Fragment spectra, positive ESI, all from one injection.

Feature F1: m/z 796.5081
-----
86.0961/14 (C5H12N+)
124.9997/3
184.0730/100 (C5H15NO4P+)
264.2679/11 (C18H34N+)
-----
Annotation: Composition C43H75NO10P+; not identified further. Class: Glycerophospholipids. Eluted at 458 s.
Chance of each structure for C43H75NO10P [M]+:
- CCCc1cc(C)c(CCCCCCCCC(=O)OCC(COP(=O)(O)OCC[N+](C)(C)C)OC(=O)CCCCCCCCc2oc(CCC)c(C)c2C)o1 (in silico) 0.06
- CCCc1cc(C)c(CCCCCCCCC(=O)OC(COC(=O)CCCCCCCCc2oc(CCC)c(C)c2C)COP(=O)(O)OCC[N+](C)(C)C)o1 (in silico) 0.05
- other 0.89

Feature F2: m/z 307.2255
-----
67.0544/3 (C5H7+)
71.0857/3 (C5H11+)
81.0699/11 (C6H9+)
93.0697/3 (C7H9+)
95.0490/3 (C6H7O+)
95.0855/5 (C7H11+)
99.0804/3 (C6H11O+)
109.0645/4 (C7H9O+)
109.1011/3 (C8H13+)
123.0801/6 (C8H11O+)
123.1166/2 (C9H15+)
149.0960/2 (C10H13O+)
151.1113/4 (C10H15O+)
165.1273/3 (C11H17O+)
177.1265/3 (C12H17O+)
179.1428/16 (C12H19O+)
275.1998/7
307.2261/100 (C19H31O3+ (precursor))
-----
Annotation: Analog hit: FA 18:3;O | [M+H]+ | delta +12.0000 | +C. So [M+H]+ of C19H30O3. Treat the relationship as a lead only. Eluted at 408 s.

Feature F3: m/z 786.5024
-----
81.0701/7 (C6H9+)
91.0542/7 (C7H7+)
120.9659/70
164.0080/100 (C2H8NNaO4P+)
184.0732/34
295.7893/7
645.4864/9
-----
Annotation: Composition C43H74NNaO8P+; not identified further. Class: Glycerophospholipids. Eluted at 519 s.

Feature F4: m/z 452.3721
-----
60.0810/6 (C3H10N+)
67.0543/4
71.0857/3
81.0699/11 (C6H9+)
85.0284/100 (C4H5O2+)
89.0597/5
95.0852/5 (C7H11+)
97.1014/3
109.1011/4 (C8H13+)
133.0859/4
144.1019/3
184.0732/12 (C9H12O4+•)
393.2986/6 (C24H41O4+ (loss of C3H9N))
452.3745/34 (C27H50NO4+ (precursor))
-----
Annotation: acylcarnitine; CAR 20:2; C27H49NO4; [M+H]+. Eluted at 445 s.

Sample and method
Species: Mus musculus
Instrument: Q Exactive
Preparation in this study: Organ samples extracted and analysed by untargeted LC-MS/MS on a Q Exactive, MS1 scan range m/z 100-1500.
Run details: sex: female; material: heart
Dataset: ABX 3D Mouse Plates 22-28
Tags: 3DMouse
Accession: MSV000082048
